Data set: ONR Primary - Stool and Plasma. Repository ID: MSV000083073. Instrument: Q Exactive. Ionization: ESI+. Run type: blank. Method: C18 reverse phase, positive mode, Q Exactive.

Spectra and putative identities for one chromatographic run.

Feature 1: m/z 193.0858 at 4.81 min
> 30 %: 105.0703 [C8H9+], 133.0648 [C9H9O+], 147.0804 [C10H11O+], 161.0596 [C10H9O2+], 175.0753 [C11H11O2+], 193.0859 [precursor] | 10–30 %: 79.0549 [C6H7+], 81.0340 [C5H5O+], 91.0546 [C7H7+], 119.0858 [C9H11+], 133.1011, 135.0442 [C8H7O2+], 147.1168, 175.1478 | ≤ 10 %: 81.0706 [C6H9+], 93.0703 [C7H9+], 95.0496 [C6H7O+], 107.0860 [C8H11+]
-> Ion formula C11H13O3+; adduct and structure open. Confidence 1.00.

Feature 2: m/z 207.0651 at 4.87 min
> 30 %: 93.0704 [C7H9+], 147.0440 [C9H7O2+], 147.1168, 179.0702 [C10H11O3+], 207.0651 [precursor] | 10–30 %: 67.0549 [C5H7+], 79.0548 [C6H7+], 81.0704, 91.0547 [C7H7+], 105.0703 [C8H9+], 107.0858 [C8H11+], 119.0494 [C8H7O+], 119.0859 [C9H11+], 151.0754 [C9H11O2+], 164.0468 [C9H8O3+•], 171.1169, 189.1275, 192.0417 [C10H8O4+•]
-> Ion formula C11H11O4+; adduct and structure open. Confidence 1.00.

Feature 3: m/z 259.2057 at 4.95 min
> 30 %: 159.1167 [C12H15+], 259.2055 [precursor] | 10–30 %: 57.0707 [C4H9+], 81.0704 [C6H9+], 85.0654 [C5H9O+], 105.0703 [C8H9+], 119.0855 [C9H11+], 131.0859 [C10H11+], 133.1010 [C10H13+], 143.0853 [C11H11+], 145.1017 [C11H13+], 147.1168 [C11H15+], 157.1012 [C12H13+], 161.1329 [C12H17+], 171.1172 [C13H15+], 173.1328 [C13H17+], 185.1324 [C14H17+], 241.1947 [C18H25+]
-> Ion formula C18H27O+; adduct and structure open. Confidence 1.00.

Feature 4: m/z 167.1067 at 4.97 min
> 30 %: 107.0859 [C8H11+] | 10–30 %: 84.9603, 93.0704 [C7H9+], 121.1014 [C9H13+] | ≤ 10 %: 79.0549 [C6H7+], 102.9706, 108.0892, 149.0962 [C10H13O+], 167.1066 [precursor]
-> Ion formula C10H15O2+; adduct and structure open. Confidence 1.00.

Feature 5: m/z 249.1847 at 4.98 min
> 30 %: 119.0857 [C9H11+], 133.1013 [C10H13+], 189.1638 [C14H21+], 249.1850 [precursor] | 10–30 %: 81.0705 [C6H9+], 91.0547 [C7H7+], 95.0860 [C7H11+], 105.0702 [C8H9+], 147.1171 [C11H15+], 179.1068 [C11H15O2+], 203.1794 [C15H23+], 231.1381, 231.1739 [C16H23O+] | ≤ 10 %: 67.0550 [C5H7+], 107.0861 [C8H11+], 109.1014 [C8H13+], 187.1482 [C14H19+], 203.1431 [C14H19O+]
-> Ion formula C16H25O2+; adduct and structure open. Confidence 1.00.

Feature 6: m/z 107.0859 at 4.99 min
> 30 %: 79.0548 [C6H7+], 91.0547 [C7H7+], 105.0703, 107.0859 [precursor] | 10–30 %: 95.0496 | ≤ 10 %: 65.0394 [C5H5+], 92.0579
-> Ion formula C8H11+; adduct and structure open. Confidence 1.00.
Chance of each structure for C8H12O [M+H-H2O]+: 2,5-dimethylcyclohexa-2,4-dien-1-ol, CC1=CC=C(C)C(O)C1: 7% | 1,5-dimethylcyclohexa-2,4-dien-1-ol, CC1=CC=CC(C)(O)C1: 6% | 1,4-dimethylcyclohexa-2,4-dien-1-ol, CC1=CCC(C)(O)C=C1: 5% | none of these: 82%

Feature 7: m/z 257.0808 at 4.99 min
> 30 %: 131.0492 [C9H7O+], 153.0182 [C7H5O4+], 257.0806 [precursor] | ≤ 10 %: 103.0546 [C8H7+], 145.1010, 171.0288, 173.0596 [C11H9O2+], 185.1324
-> Level 2: Pinocembrin | C15H12O4 | [M+H]+ | O=C1CC(c2ccccc2)Oc2cc(O)cc(O)c21 Isomers are not excluded. (Flavonoids)

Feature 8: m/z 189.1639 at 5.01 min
> 30 %: 91.0547 [C7H7+], 119.0858 [C9H11+], 133.1013 [C10H13+], 189.1638 [precursor] | 10–30 %: 95.0860 [C7H11+], 105.0702 [C8H9+], 107.0861 [C8H11+], 147.1170 [C11H15+] | ≤ 10 %: 67.0549 [C5H7+], 81.0705 [C6H9+], 93.0704 [C7H9+], 109.1015 [C8H13+], 121.1013 [C9H13+], 125.0961, 145.0225, 145.1013 [C11H13+], 147.0805, 154.0279
-> Ion formula C14H21+; adduct and structure open. Confidence 1.00.

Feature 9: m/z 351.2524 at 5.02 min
> 30 %: 67.0549 [C5H7+], 71.0862 [C5H11+], 79.0548 [C6H7+], 81.0705 [C6H9+], 93.0704 [C7H9+], 95.0860 [C7H11+], 99.0808 [C6H11O+], 107.0858 [C8H11+], 109.1015 [C8H13+], 119.0858 [C9H11+], 133.1013 [C10H13+], 135.1167 [C10H15+], 147.1169 [C11H15+], 151.1116 [C10H15O+], 161.1327 [C12H17+], 277.2162 [C18H29O2+], 319.0959, 351.2535 [precursor]
-> Ion formula C21H35O4+; adduct and structure open. Confidence 1.00.

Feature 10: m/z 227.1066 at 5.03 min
> 30 %: 91.0547 [C7H7+], 117.0701 [C9H9+], 149.0599 [C9H9O2+], 227.1064 [precursor] | 10–30 %: 71.0498 [C4H7O+], 97.1017, 121.0650 [C8H9O+], 125.0964, 143.0856 [C11H11+], 189.1122 | ≤ 10 %: 67.0551 [C5H7+], 81.0705 [C6H9+], 103.0549 [C8H7+], 129.0699 [C10H9+], 131.0857 [C10H11+], 135.0443 [C8H7O2+], 167.0856 [C13H11+], 195.0806 [C14H11O+]
-> Ion formula C15H15O2+; adduct and structure open. Confidence 1.00.

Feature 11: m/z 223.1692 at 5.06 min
> 30 %: 93.0703 [C7H9+], 95.0860 [C7H11+], 107.0859 [C8H11+], 121.1014 [C9H13+], 149.0961 [C10H13O+], 149.1325 [C11H17+], 167.1066 [C10H15O2+], 195.1743 [C13H23O+], 205.1586 [C14H21O+], 223.1690 [precursor] | 10–30 %: 69.0706 [C5H9+], 81.0704 [C6H9+], 83.0861 [C6H11+], 109.1015 [C8H13+], 147.1169 [C11H15+], 163.1117 [C11H15O+], 177.1638 [C13H21+], 187.1481 [C14H19+]
-> Ion formula C14H23O2+; adduct and structure open. Confidence 1.00.

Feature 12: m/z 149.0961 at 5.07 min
> 30 %: 81.0705 [C6H9+], 93.0704 [C7H9+], 107.0859 [C8H11+], 121.1014 [C9H13+], 149.0962 [precursor] | 10–30 %: 69.0705 [C5H9+], 79.0549 [C6H7+], 91.0546 [C7H7+], 105.0700 [C8H9+], 121.0649 [C8H9O+] | ≤ 10 %: 55.0550 [C4H7+], 67.0549 [C5H7+], 95.0496 [C6H7O+], 95.0860 [C7H11+], 107.0495 [C7H7O+], 121.0286, 122.0196, 131.0857 [C10H11+]
-> Ion formula C10H13O+; adduct and structure open. Confidence 1.00. Co-elutes with 11, which gives this ion as a fragment: possibly formed in the source.

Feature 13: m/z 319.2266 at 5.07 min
> 30 %: 151.1117 [C10H15O+], 255.2106 [C19H27+], 273.2211 [C19H29O+], 319.2263 [precursor] | 10–30 %: 109.1015 [C8H13+], 123.1169 [C9H15+], 147.1167 [C11H15+], 163.1116 [C11H15O+], 199.1482 [C15H19+], 301.2159 [C20H29O2+] | ≤ 10 %: 69.0705 [C5H9+], 107.0859 [C8H11+], 133.1012 [C10H13+], 149.0962 [C10H13O+], 217.1584 [C15H21O+], 245.2261 [C18H29+], 263.1640 [C16H23O3+], 274.2245
-> C20H31O3+; most likely C20H30O3 as [M+H]+. No structure assigned. Class: Prenol lipids. Confidence 0.81.
Chance of each structure: Isosteviol, CC12CCC3C(CCC4C(C)(C(=O)O)CCCC34C)(CC1=O)C2 as [M+H]+: 12% | Steviol, C=C1CC23CCC4C(C)(C(=O)O)CCCC4(C)C2CCC1(O)C3 as [M+H]+: 9% | C=C1CCC2C(C)(C(=O)O)CCCC2(C)C1CCC(=CCO)CO as [M+H-H2O]+: 7% | CC(C)C1=CC2(O)CCC3C(C)(C)CCCC34C(=O)OC24CC1 as [M+H]+: 5% | none of these: 67%

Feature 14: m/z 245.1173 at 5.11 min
> 30 %: 203.0702 [C12H11O3+], 209.0960 [C15H13O+], 212.0831 [C14H12O2+•], 227.1065 [C15H15O2+], 245.1171 [precursor] | 10–30 %: 181.1011 [C14H13+], 199.1117 [C14H15O+] | ≤ 10 %: 204.0735, 228.1098
-> Ion formula C15H17O3+; adduct and structure open. Confidence 0.99.

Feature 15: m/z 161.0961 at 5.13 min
> 30 %: 161.0961 [precursor] | 10–30 %: 105.0702 [C8H9+], 133.1012 [C10H13+] | ≤ 10 %: 56.9655, 79.0549 [C6H7+], 91.0547 [C7H7+], 103.0545 [C8H7+], 106.0735, 115.0545 [C9H7+], 119.0856 [C9H11+], 121.0651 [C8H9O+], 133.0650 [C9H9O+], 143.0855 [C11H11+], 146.0728 [C10H10O+•]
-> Ion formula C11H13O+; adduct and structure open. Confidence 1.00.

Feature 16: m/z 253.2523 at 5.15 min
> 30 %: 57.0707 [C4H9+], 67.0549 [C5H7+], 71.0863 [C5H11+], 81.0704 [C6H9+], 83.0862 [C6H11+], 95.0860 [C7H11+], 109.1015 [C8H13+], 123.1171 [C9H15+], 197.1326, 211.1474 | 10–30 %: 69.0707 [C5H9+], 97.1018 [C7H13+], 133.1012, 141.0912, 159.1168, 183.1171, 238.1716, 253.2502 [precursor]
-> Ion formula C17H33O+; adduct and structure open. Confidence 0.99.

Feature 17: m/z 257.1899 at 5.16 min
> 30 %: 140.0679, 145.1013 [C11H13+], 171.1165 [C13H15+], 211.1477 [C16H19+], 257.1895 [precursor] | 10–30 %: 81.0704 [C6H9+], 95.0858 [C7H11+], 131.0493 [C9H7O+], 131.0856 [C10H11+], 143.0857 [C11H11+], 153.0184, 157.1011 [C12H13+], 159.1168 [C12H15+], 169.1018 [C13H13+], 183.1166 [C14H15+], 185.1326 [C14H17+], 197.1331 [C15H17+], 239.1795 [C18H23+]
-> Ion formula C18H25O+; adduct and structure open. Confidence 0.99.

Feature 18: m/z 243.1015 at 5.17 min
> 30 %: 91.0548 [C7H7+], 105.0339 [C7H5O+], 243.1018 [precursor] | 10–30 %: 137.0598 [C8H9O2+], 151.0390 [C8H7O3+]
-> Ion formula C15H15O3+; adduct and structure open. Confidence 1.00.

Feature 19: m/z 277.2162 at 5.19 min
> 30 %: 79.0548 [C6H7+], 81.0704 [C6H9+], 93.0703 [C7H9+], 107.0858 [C8H11+], 121.1013 [C9H13+], 135.1169 [C10H15+], 277.2157 [precursor] | 10–30 %: 67.0549 [C5H7+], 69.0706 [C5H9+], 91.0548 [C7H7+], 95.0859 [C7H11+], 105.0702 [C8H9+], 109.1015 [C8H13+], 119.0857 [C9H11+], 133.1012 [C10H13+], 147.1168 [C11H15+], 149.1324 [C11H17+], 161.1324 [C12H17+]
-> Ion formula C18H29O2+; adduct and structure open. Confidence 1.00.

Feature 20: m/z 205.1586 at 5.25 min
> 30 %: 149.0960 [C10H13O+], 205.1586 [precursor] | 10–30 %: 135.0803 [C9H11O+], 187.1480 [C14H19+] | ≤ 10 %: 55.0186 [C3H3O+], 79.0548 [C6H7+], 81.0705 [C6H9+], 93.0702 [C7H9+], 95.0859 [C7H11+], 105.0702 [C8H9+], 107.0860 [C8H11+], 119.0856 [C9H11+], 121.1014 [C9H13+], 131.0857 [C10H11+], 133.1012 [C10H13+], 145.1011 [C11H13+], 159.1169 [C12H15+], 161.1324 [C12H17+]
-> Ion formula C14H21O+; adduct and structure open. Confidence 1.00.

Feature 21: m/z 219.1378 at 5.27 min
> 30 %: 135.0440 [C8H7O2+], 159.0803 [C11H11O+], 219.1378 [precursor] | 10–30 %: 121.0649 [C8H9O+], 175.1117 [C12H15O+], 201.1272 [C14H17O+] | ≤ 10 %: 69.0705 [C5H9+], 93.0703 [C7H9+], 131.0855 [C10H11+], 135.0802 [C9H11O+], 145.1010 [C11H13+], 147.0810 [C10H11O+], 160.0837, 161.0961 [C11H13O+], 163.0753 [C10H11O2+], 163.1121 [C11H15O+], 172.0883, 173.0959 [C12H13O+]
-> Ion formula C14H19O2+; adduct and structure open. Confidence 1.00.

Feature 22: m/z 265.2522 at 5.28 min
> 30 %: 67.0549 [C5H7+], 81.0704 [C6H9+], 95.0859 [C7H11+], 109.1014 [C8H13+], 123.1170 [C9H15+], 265.2522 [precursor] | 10–30 %: 69.0705 [C5H9+], 79.0548 [C6H7+], 93.0703 [C7H9+], 107.0858 [C8H11+], 121.1013 [C9H13+], 135.1170 [C10H15+], 137.1324 [C10H17+] | ≤ 10 %: 55.0550 [C4H7+], 83.0861 [C6H11+], 85.0653 [C5H9O+], 95.0495 [C6H7O+], 97.1017 [C7H13+]
-> Ion formula C18H33O+; adduct and structure open. Class: Fatty Acyls. Confidence 1.00.

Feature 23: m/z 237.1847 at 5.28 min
> 30 %: 67.0549 [C5H7+], 81.0705 [C6H9+], 95.0859 [C7H11+], 109.1014 [C8H13+], 237.1850 [precursor] | 10–30 %: 107.0856 [C8H11+], 121.1016 [C9H13+], 123.1167 [C9H15+], 135.1168 [C10H15+] | ≤ 10 %: 69.0704 [C5H9+], 79.0545 [C6H7+], 93.0702 [C7H9+], 95.0490 [C6H7O+], 131.0860, 149.0957 [C10H13O+], 195.1167, 201.1633 [C15H21+], 219.1745 [C15H23O+]
-> Ion formula C15H25O2+; adduct and structure open. Confidence 1.00.

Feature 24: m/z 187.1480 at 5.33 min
> 30 %: 145.1011 [C11H13+], 187.1480 [precursor] | 10–30 %: 131.0856 [C10H11+], 159.1167 [C12H15+] | ≤ 10 %: 95.0857 [C7H11+], 117.0700 [C9H9+], 119.0856 [C9H11+], 146.1042, 172.1247
-> Ion formula C14H19+; adduct and structure open. Confidence 1.00.

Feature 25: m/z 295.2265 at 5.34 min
> 30 %: 67.0549 [C5H7+], 71.0862 [C5H11+], 79.0548 [C6H7+], 81.0704 [C6H9+], 83.0860 [C6H11+], 93.0703 [C7H9+], 95.0859 [C7H11+], 97.1015 [C7H13+], 99.0808 [C6H11O+], 107.0858 [C8H11+], 109.1014 [C8H13+], 135.1168 [C10H15+], 151.1117 [C10H15O+], 161.1324 [C12H17+], 277.2159 [C18H29O2+] | 10–30 %: 121.1013 [C9H13+], 125.0961 [C8H13O+], 179.1429 [C12H19O+]
-> Ion formula C18H31O3+; adduct and structure open. Confidence 1.00.

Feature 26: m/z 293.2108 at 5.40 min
> 30 %: 95.0495 [C6H7O+], 107.0858 [C8H11+], 137.0960 [C9H13O+], 151.1116 [C10H15O+], 275.2002 [C18H27O2+], 293.2104 [precursor] | 10–30 %: 67.0549 [C5H7+], 79.0548 [C6H7+], 81.0704 [C6H9+], 93.0703 [C7H9+], 95.0859 [C7H11+], 105.0701 [C8H9+], 109.1014 [C8H13+], 133.1012 [C10H13+], 145.1012 [C11H13+], 149.0960 [C10H13O+], 163.1117 [C11H15O+], 223.1328 [C13H19O3+]
-> Ion formula C18H29O3+; adduct and structure open. Confidence 1.00.

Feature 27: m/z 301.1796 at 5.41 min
> 30 %: 109.1014 [C8H13+], 131.0855 [C10H11+], 255.1741 [C18H23O+], 301.1794 [precursor] | 10–30 %: 95.0859 [C7H11+], 143.0855 [C11H11+], 255.2102 | ≤ 10 %: 81.0703 [C6H9+], 117.0701 [C9H9+], 123.1170 [C9H15+], 133.0648 [C9H9O+], 133.1010 [C10H13+], 147.0799 [C10H11O+], 147.1164 [C11H15+], 173.0963 [C12H13O+], 173.1324 [C13H17+], 211.1478 [C16H19+], 256.1771
-> Ion formula C19H25O3+; adduct and structure open. Class: Prenol lipids. Confidence 1.00.

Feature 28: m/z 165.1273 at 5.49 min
> 30 %: 81.0704 [C6H9+], 95.0860 [C7H11+], 147.1167 [C11H15+], 165.1272 [precursor] | 10–30 %: 67.0549 [C5H7+], 79.0548 [C6H7+], 91.0545 [C7H7+], 93.0703 [C7H9+], 105.0702 [C8H9+], 107.0857 [C8H11+], 109.1015 [C8H13+], 119.0856 [C9H11+], 121.1013 [C9H13+], 123.0801 [C8H11O+] | ≤ 10 %: 83.0496 [C5H7O+], 95.0493 [C6H7O+], 109.0649 [C7H9O+], 115.9642
-> Ion formula C11H17O+; adduct and structure open. Confidence 1.00.

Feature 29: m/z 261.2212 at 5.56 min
> 30 %: 243.2109 [C18H27+], 261.2209 [precursor] | 10–30 %: 67.0549 [C5H7+], 79.0549 [C6H7+], 81.0704 [C6H9+], 93.0704 [C7H9+], 95.0860 [C7H11+], 99.0808 [C6H11O+], 107.0857 [C8H11+], 121.1012 [C9H13+], 131.0857 [C10H11+], 133.1013 [C10H13+], 135.1171 [C10H15+], 145.1013 [C11H13+], 147.1166 [C11H15+], 159.1169 [C12H15+], 187.1489 [C14H19+], 201.1640 [C15H21+]
-> Ion formula C18H29O+; adduct and structure open. Class: Fatty Acyls. Confidence 1.00.
